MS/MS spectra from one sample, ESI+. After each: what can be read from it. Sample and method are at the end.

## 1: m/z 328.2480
- 95.085		47
- 98.096		42
- 123.080		89 "C8H11O+"
- 140.107		241 "C8H14NO+"
- 141.091		258
- 158.117		999 "C8H16NO2+"
- 176.128		419 "C8H18NO3+"
- 310.238		40
- 311.221		158
- 328.248		982 "C18H34NO4+ precursor"
ID: Level 3: C18H33NO4 | [M+H]+ | CC(C)CC1NC(=O)CCCCCCCC(C)OC(=O)CC1O or isomer. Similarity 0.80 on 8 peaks. Observed at 401 s.

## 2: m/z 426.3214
- 88.039		35 "C3H6NO2+"
- 109.101		31 "C8H13+"
- 137.096		127 "C9H13O+"
- 155.106		20 "C9H15O2+"
- 170.117		63 "C9H16NO2+"
- 254.211		60 "C15H28NO2+"
- 266.211		29 "C16H28NO2+"
- 292.226		25 "C18H30NO2+"
- 330.279		44 "C22H36NO+"
- 348.289		108 "C22H38NO2+"
- 349.293		20
- 366.299		156 "C22H40NO3+"
- 367.303		30
- 372.289		52 "C24H38NO2+"
- 390.299		56 "C24H40NO3+"
- 408.310		188 "C24H42NO4+"
- 409.313		37
- 426.321		999 "C24H44NO5+ precursor"
ID: C24H44NO5+; most likely C24H43NO5 as [M+H]+. No structure assigned. Confidence 0.75. Observed at 403 s.

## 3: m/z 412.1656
- 107.049		171 "C7H7O+ hydroxybenzyl"
- 261.102		46 "C17H13N2O+ from *c1ncc(-c2ccc(O)cc2)nc1Cc1ccccc1"
- 278.128		593 "C17H16N3O+ from *Nc1ncc(-c2ccc(O)cc2)nc1Cc1ccccc1"
- 279.132		98
- 288.113		104 "C18H14N3O+"
- 289.116		22
- 394.154		31 "C25H20N3O2+"
- 412.165		999 "C25H22N3O3+ precursor"
ID: Neutral formula C25H21N3O3 ([M+H]+); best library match Coelenteramide, SMILES O=C(Cc1ccc(O)cc1)Nc1ncc(-c2ccc(O)cc2)nc1Cc1ccccc1. Belongs to Benzenoids / Benzene and substituted derivatives. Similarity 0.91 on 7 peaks. Observed at 410 s.

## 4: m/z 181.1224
- 95.085		9 "C7H11+"
- 107.085		13 "C8H11+"
- 121.101		14 "C9H13+"
- 123.080		6 "C8H11O+"
- 125.059		7 "C7H9O2+"
- 135.080		8
- 135.117		54 "C10H15+"
- 139.075		12 "C8H11O2+"
- 145.101		9 "C11H13+"
- 163.111		63 "C11H15O+"
- 166.078		7
- 181.122		999 "C11H17O2+ precursor"
ID: [M+H]+ of C11H16O2. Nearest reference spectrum Dihydroactinidiolide, CC1(C)CCCC2(C)OC(=O)C=C12; the fit is partial, so an isomer is as likely. Belongs to Organoheterocyclic compounds / Benzofurans. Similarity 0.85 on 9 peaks. Observed at 410 s.

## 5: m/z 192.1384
- 100.075		15 "C5H10NO+"
- 119.049		272 "C8H7O+"
- 192.138		999 "C12H18NO+ precursor"
ID: The ion is C12H18NO+. Class: Benzene and substituted derivatives. Confidence 1.00. Observed at 414 s.

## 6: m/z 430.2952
- 81.033		82 "C5H5O+"
- 93.069		85 "C7H9+"
- 95.049		160 "C6H7O+"
- 96.080		999 "C6H10N+"
- 107.085		80 "C8H11+"
- 109.064		176 "C7H9O+"
- 109.101		102 "C8H13+"
- 112.075		847 "C6H10NO+"
- 121.064		132 "C8H9O+"
- 121.101		104 "C9H13+"
- 124.075		85 "C7H10NO+"
- 126.091		146 "C7H12NO+"
- 135.080		77 "C9H11O+"
- 142.086		80 "C7H12NO2+"
- 192.101		77 "C11H14NO2+"
- 336.252		93 "C20H34NO3+"
- 412.284		75 "C26H38NO3+"
- 430.294		874 "C26H40NO4+ precursor"
ID: The ion is C26H40NO4+. Confidence 1.00. Observed at 417 s.

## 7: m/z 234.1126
- 74.023		42 "C2H4NO2+"
- 100.039		107 "C4H6NO2+"
- 135.080		339 "C9H11O+"
- 145.065		53 "C10H9O+"
- 145.101		101 "C11H13+"
- 147.080		212 "C10H11O+"
- 155.085		68 "C12H11+"
- 161.096		335 "C11H13O+"
- 173.096		999 "C12H13O+"
- 234.112		865 "C13H16NO3+ precursor"
ID: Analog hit: Metaxalone | Cc1cc(C)cc(OCC2CNC(=O)O2)c1 | [M+H]+ | delta +12.0000 | +C. That gives C13H15NO3 ([M+H]+). The formula is firmer than the structure. Observed at 420 s.

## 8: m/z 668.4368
- 88.039		342 "C3H6NO2+"
- 111.080		100 "C7H11O+"
- 121.101		141 "C9H13+"
- 135.116		93 "C10H15+"
- 155.106		319 "C9H15O2+"
- 161.095		97 "C11H13O+"
- 175.147		183 "C13H19+"
- 211.132		201 "C12H19O3+"
- 211.169		150 "C13H23O2+"
- 257.138		102 "C13H21O5+"
- 280.189		239 "C16H26NO3+"
- 298.200		840 "C16H28NO4+"
- 376.283		129 "C23H38NO3+"
- 614.401		93 "C36H56NO7+"
- 624.445		112 "C35H62NO8+"
- 632.412		184 "C36H58NO8+"
- 650.424		390 "C36H60NO9+"
- 668.434		999 "C36H62NO10+ precursor"
ID: The ion is C36H62NO10+. Confidence 0.93. Observed at 429 s.

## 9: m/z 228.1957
- 81.069		174 "C6H9+"
- 83.085		246 "C6H11+"
- 95.085		608 "C7H11+"
- 97.101		256 "C7H13+"
- 109.101		513 "C8H13+"
- 111.080		108 "C7H11O+"
- 119.085		143 "C9H11+"
- 123.116		88 "C9H15+"
- 133.101		186 "C10H13+"
- 137.096		111
- 147.117		107 "C11H15+"
- 149.132		91 "C11H17+"
- 151.148		183 "C11H19+"
- 175.148		999 "C13H19+"
- 193.158		491 "C13H21O+"
- 210.185		644 "C13H24NO+"
- 211.169		187 "C13H23O2+"
- 228.195		746 "C13H26NO2+ precursor"
ID: The ion is C13H26NO2+. Class: Fatty Acyls. Confidence 1.00. Observed at 432 s.

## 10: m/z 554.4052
- 156.102		111 "C8H14NO2+"
- 198.149		18
- 238.179		36 "C14H24NO2+"
- 240.160		21
- 266.211		32 "C16H28NO2+"
- 284.222		62 "C16H30NO3+"
- 294.206		58 "C17H28NO3+"
- 312.216		301 "C17H30NO4+"
- 324.253		24 "C19H34NO3+"
- 444.346		59 "C28H46NO3+"
- 462.357		106 "C28H48NO4+"
- 480.367		114 "C28H50NO5+"
- 500.371		64 "C31H50NO4+"
- 518.383		310 "C31H52NO5+"
- 519.386		29
- 536.393		465 "C31H54NO6+"
- 537.396		47
- 554.404		999 "C31H56NO7+ precursor"
ID: C31H56NO7+; most likely C31H55NO7 as [M+H]+. No structure assigned. Confidence 0.71. Observed at 434 s.

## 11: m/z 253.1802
- 95.085		178 "C7H11+"
- 109.101		166 "C8H13+"
- 119.085		132 "C9H11+"
- 135.116		184 "C10H15+"
- 149.132		316 "C11H17+"
- 177.126		155 "C12H17O+"
- 189.163		352 "C14H21+"
- 193.122		127 "C12H17O2+"
- 197.132		154
- 199.148		122 "C15H19+"
- 207.117		191
- 211.111		208
- 221.117		139
- 225.127		203
- 225.164		125
- 225.184		999 "C14H25O2+"
- 235.128		172
- 235.168		281 "C15H23O2+"
ID: C15H25O3+; most likely C15H24O3 as [M+H]+. No structure assigned. Confidence 0.94. Observed at 446 s.

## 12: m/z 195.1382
- 83.085		12 "C6H11+"
- 89.059		10
- 121.101		11 "C9H13+"
- 123.080		7 "C8H11O+"
- 125.059		31 "C7H9O2+"
- 135.080		11 "C9H11O+"
- 135.116		13 "C10H15+"
- 137.096		12 "C9H13O+"
- 139.075		27 "C8H11O2+"
- 149.096		9 "C10H13O+"
- 149.132		11 "C11H17+"
- 153.091		11 "C9H13O2+"
- 167.085		8
- 167.143		12 "C11H19O+"
- 177.091		11
- 177.127		33 "C12H17O+"
- 180.093		10
- 195.137		999 "C12H19O2+ precursor"
ID: C12H19O2+; most likely C12H18O2 as [M+H]+. No structure assigned. Confidence 0.95. Observed at 455 s.

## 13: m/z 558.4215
- 57.033		44 "C3H5O+"
- 59.049		701 "C3H7O+"
- 99.080		40 "C6H11O+"
- 101.096		54 "C6H13O+"
- 115.075		113 "C6H11O2+"
- 117.091		999 "C6H13O2+"
- 135.101		43 "C6H15O3+"
- 175.132		255 "C9H19O3+"
- 233.174		85 "C12H25O4+"
- 338.187		36
ID: PPG (9), CC(O)COC(C)COC(C)COC(C)COC(C)COC(C)COC(C)COC(C)COC(C)CO; C27H56O10, [M+NH4]+. No standard was run. Class: Organooxygen compounds. Confidence 0.94. Observed at 469 s.
Possible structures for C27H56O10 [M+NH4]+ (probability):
- PPG (9), CC(O)COC(C)COC(C)COC(C)COC(C)COC(C)COC(C)COC(C)COC(C)CO: 94%
- other: 6%

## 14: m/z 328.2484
- 135.117		36 "C10H15+"
- 140.107		241 "C8H14NO+"
- 141.091		51
- 158.117		999 "C8H16NO2+"
- 159.121		61
- 176.128		681 "C8H18NO3+"
- 177.131		44
- 310.237		127 "C18H32NO3+"
- 328.248		192 "C18H34NO4+ precursor"
ID: C18H33NO4, [M+H]+, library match (level 2). SMILES CC(C)CC1NC(=O)CCCCCCCC(C)OC(=O)CC1O A positional isomer or stereoisomer could give the same spectrum. Observed at 471 s.

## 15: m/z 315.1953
- 135.080		35 "C9H11O+"
- 139.076		17 "C8H11O2+"
- 159.116		43 "C12H15+"
- 171.117		20
- 187.112		16 "C13H15O+"
- 227.143		17
- 241.194		23 "C18H25+"
- 251.179		42 "C19H23+"
- 254.246		23
- 255.137		23 "C17H19O2+"
- 255.175		27
- 259.132		29 "C16H19O3+"
- 269.152		38 "C18H21O2+"
- 269.190		80 "C19H25O+"
- 279.173		30 "C20H23O+"
- 297.150		34
- 297.184		310 "C20H25O2+"
- 315.196		999 "C20H27O3+ precursor"
ID: The ion is C20H27O3+. Confidence 1.00. Observed at 479 s.

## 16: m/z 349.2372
- 121.101		266 "C9H13+"
- 135.117		261 "C10H15+"
- 145.101		269 "C11H13+"
- 159.117		356 "C12H15+"
- 173.132		284 "C13H17+"
- 215.179		532 "C16H23+"
- 229.194		428 "C17H25+"
- 239.180		341
- 257.189		937 "C18H25O+"
- 271.169		277 "C18H23O2+"
- 285.185		331
- 289.180		333
- 303.196		257
- 311.079		286
- 313.181		335
- 331.191		731
- 331.226		314 "C21H31O3+"
- 349.237		999 "C21H33O4+ precursor"
ID: The ion is C21H33O4+. Confidence 0.99. Observed at 483 s.
Possible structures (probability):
- CCC(=O)OC1CCC2C3CCC45CC(O)CCC4(O5)C3CCC12C as [M+H]+: 11%
- COC(=O)C1CC=C(CCC=C(C)CCC=C(C)C)CC1C(=O)OC as [M+H]+: 7%
- CCC(=O)OC1CCC2C3CCC4(O)CC(O)CCC4(O)C3CCC12C as [M+H-H2O]+: 7%
- other: 75%

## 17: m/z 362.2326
- 88.039		36
- 102.054		71 "C4H8NO2+"
- 129.070		31
- 135.117		44 "C10H15+"
- 174.091		289 "C11H12NO+"
- 175.075		44 "C11H11O2+"
- 192.101		999 "C11H14NO2+"
- 210.112		932 "C11H16NO3+"
- 212.091		75 "C10H14NO4+"
- 302.268		189
- 344.222		154
- 362.236		214
ID: C21H32NO4+; most likely C21H31NO4 as [M+H]+. No structure assigned. Confidence 0.71. Observed at 488 s.

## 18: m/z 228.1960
- 81.069		158 "C6H9+"
- 83.085		296 "C6H11+"
- 95.085		606 "C7H11+"
- 97.101		220 "C7H13+"
- 109.101		552 "C8H13+"
- 111.081		102 "C7H11O+"
- 119.085		120 "C9H11+"
- 123.117		89 "C9H15+"
- 133.101		225 "C10H13+"
- 137.095		120
- 147.117		127 "C11H15+"
- 149.132		110 "C11H17+"
- 151.148		178 "C11H19+"
- 175.148		999 "C13H19+"
- 193.158		537 "C13H21O+"
- 210.185		807 "C13H24NO+"
- 211.168		213 "C13H23O2+"
- 228.198		526
ID: The ion is C13H26NO2+. Class: Fatty Acyls. Confidence 1.00. Observed at 494 s.

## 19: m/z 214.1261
- 57.070		36 "C4H9+ from *CCCC"
- 71.085		89 "C5H11+ from *CCCCC"
- 102.000		873 "C3H4NOS+"
- 214.125		999 "C11H20NOS+ precursor"
ID: Octhilinone, CCCCCCCCn1sccc1=O; C11H19NOS, [M+H]+. No standard was run. Confidence 0.97. Observed at 496 s.
Possible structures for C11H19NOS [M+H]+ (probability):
- Octhilinone, CCCCCCCCn1sccc1=O: 97%
- other: 3%

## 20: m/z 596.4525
- 111.080		66 "C7H11O+"
- 156.102		460 "C8H14NO2+"
- 240.159		59 "C13H22NO3+"
- 266.211		90 "C16H28NO2+"
- 284.221		156 "C16H30NO3+"
- 294.206		182 "C17H28NO3+"
- 295.230		80
- 312.216		665 "C17H30NO4+"
- 313.220		137
- 500.408		76 "C32H54NO3+"
- 518.418		80 "C32H56NO4+"
- 542.418		193 "C34H56NO4+"
- 543.422		110 "C31H59O7+"
- 560.429		723 "C34H58NO5+"
- 561.432		396
- 578.440		904 "C34H60NO6+"
- 579.443		572
- 596.450		999 "C34H62NO7+ precursor"
ID: The ion is C34H62NO7+. Confidence 0.91. Observed at 512 s.

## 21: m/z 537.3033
- 104.106		58
- 184.073		27
- 321.202		102 "C17H30NaO4+"
- 393.187		113 "C19H30NaO7+"
- 429.260		52 "C24H38NaO5+"
- 447.270		65 "C24H40NaO6+"
- 519.291		819 "C27H44NaO8+"
- 520.294		201
- 537.301		999 "C27H46NaO9+ precursor"
ID: C27H46NaO9+; most likely C27H46O9 as [M+Na]+. No structure assigned. Confidence 0.95. Observed at 517 s.

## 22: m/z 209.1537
- 85.028		24 "C4H5O2+"
- 135.116		5 "C10H15+"
- 149.095		6 "C10H13O+"
- 149.132		7 "C11H17+"
- 153.091		8 "C9H13O2+"
- 163.148		5 "C12H19+"
- 181.100		7
- 191.107		7
- 191.142		16 "C13H19O+"
- 194.108		6
- 209.153		999 "C13H21O2+ precursor"
ID: The ion is C13H21O2+. Confidence 1.00. Observed at 533 s.

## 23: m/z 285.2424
- 57.070		32 "C4H9+"
- 69.069		30 "C5H9+"
- 71.085		94 "C5H11+"
- 81.069		55 "C6H9+"
- 83.085		29 "C6H11+"
- 85.101		105 "C6H13+"
- 95.085		117 "C7H11+"
- 97.101		40 "C7H13+"
- 109.101		83 "C8H13+"
- 111.116		31 "C8H15+"
- 123.116		45 "C9H15+"
- 137.132		30 "C10H17+"
- 211.205		69 "C14H27O+"
- 229.216		107 "C14H29O2+"
- 247.226		30 "C14H31O3+"
- 267.138		25
- 267.173		30
- 285.242		999 "C17H33O3+ precursor"
ID: The ion is C17H33O3+. Confidence 1.00. Observed at 535 s.

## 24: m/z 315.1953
- 187.111		801 "C13H15O+"
- 199.111		42 "C14H15O+"
- 227.143		49 "C16H19O+"
- 269.189		129 "C19H25O+"
- 315.194		999 "C20H27O3+ precursor"
ID: C20H26O3, seen as [M+H]+. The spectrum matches 1,4a-dimethyl-9-oxo-7-propan-2-yl-3,4,10,10a-tetrahydro-2H-phenanthrene-1-carboxylic acid, CC(C)c1ccc2c(c1)C(=O)CC1C(C)(C(=O)O)CCCC21C (MSI level 2). (Prenol lipids). Observed at 548 s.

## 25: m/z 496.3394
- 86.096		35
- 104.106		460 "C5H14NO+"
- 184.073		999 "C5H15NO4P+"
- 313.272		46 "C19H37O3+"
- 478.325		54
- 496.346		271
ID: Level 3: LPC 16:0 | C24H50NO7P | [M+H]+. Observed at 557 s.

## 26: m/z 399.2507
- 55.054		56
- 57.070		162 "C4H9+"
- 83.085		188 "C6H11+"
- 98.984		94 "H4O4P+"
- 101.096		301 "C6H13O+"
- 124.999		62 "C2H6O4P+"
- 143.010		240 "C2H8O5P+"
- 199.072		999 "C6H16O5P+"
- 200.076		64
- 243.099		41 "C8H20O6P+"
- 299.161		154 "C12H28O6P+"
ID: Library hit: Tri(butoxyethyl)phosphate; C18H39O7P; [M+H]+; CCCCOCCOP(=O)(OCCOCCCC)OCCOCCCC. Compound class: Organic acids and derivatives / Organic phosphoric acids and derivatives. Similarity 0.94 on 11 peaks. Observed at 574 s.

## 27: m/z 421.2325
- 146.981		417 "C2H5NaO4P+"
- 203.044		120 "C6H13NaO4P+"
- 221.054		183 "C6H15NaO5P+"
- 321.143		797 "C12H27NaO6P+"
- 322.146		97
- 421.231		999 "C18H39NaO7P+ precursor"
ID: C18H39NaO7P+; most likely C18H39O7P as [M+Na]+. No structure assigned. Class: Organic phosphoric acids and derivatives. Confidence 1.00. Observed at 574 s.
Possible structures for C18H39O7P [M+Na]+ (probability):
- Tri(butoxyethyl)phosphate, CCCCOCCOP(=O)(OCCOCCCC)OCCOCCCC: 17%
- other: 83%

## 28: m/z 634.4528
- 71.085		203 "C5H11+"
- 87.043		168 "C4H7O2+"
- 89.059		836 "C4H9O2+"
- 90.062		76
- 121.064		175 "C8H9O+"
- 131.070		63 "C6H11O3+"
- 133.085		999 "C6H13O3+"
- 134.089		98
- 147.080		129 "C10H11O+"
- 165.090		251 "C10H13O2+"
- 177.111		190 "C8H17O4+"
- 184.072		95
- 209.116		85 "C12H17O3+"
- 247.205		463 "C17H27O+"
- 248.208		176
- 291.231		671 "C19H31O2+"
- 292.234		277
- 634.453		130 "C33H64NO10+ precursor"
ID: Formula C33H60O10, ion [M+NH4]+. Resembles Nonoxynol-9 (O(CCOCCOCCOCCOCCOCCOCCOCCOCCO)c1ccc(CCCCCCCCC)cc1) but not peak for peak; possibly an isomer. Class: Benzenoids > Phenol ethers. Observed at 587 s.

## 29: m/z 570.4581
- 87.043		31
- 89.059		817 "C4H9O2+"
- 107.070		70 "C4H11O3+"
- 130.086		40
- 133.085		999 "C6H13O3+"
- 177.112		258 "C8H17O4+"
- 283.174		36
- 327.200		35
- 371.227		99 "C16H35O9+"
- 570.455		60 "C29H64NO9+ precursor"
ID: C29H64NO9+; most likely C29H60O9 as [M+NH4]+. No structure assigned. Class: Organooxygen compounds. Confidence 0.95. Observed at 620 s.
Possible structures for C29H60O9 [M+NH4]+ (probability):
- CCCCCCCCCCCC(C)OCCOCCOCCOCCOCCOCCOCCOCCO: 26%
- CCCCCCCCCCCCCOCCOCCOCCOCCOCCOCCOCCOCCO: 14%
- CCCCCCCCCCC(CC)OCCOCCOCCOCCOCCOCCOCCOCCO (in silico): 4%
- CCCCCCC(CCCCCC)OCCOCCOCCOCCOCCOCCOCCOCCO (in silico): 3%
- other: 53%

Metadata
Source given for the study: environmental samples
Instrument: LTQ Orbitrap Elite
Study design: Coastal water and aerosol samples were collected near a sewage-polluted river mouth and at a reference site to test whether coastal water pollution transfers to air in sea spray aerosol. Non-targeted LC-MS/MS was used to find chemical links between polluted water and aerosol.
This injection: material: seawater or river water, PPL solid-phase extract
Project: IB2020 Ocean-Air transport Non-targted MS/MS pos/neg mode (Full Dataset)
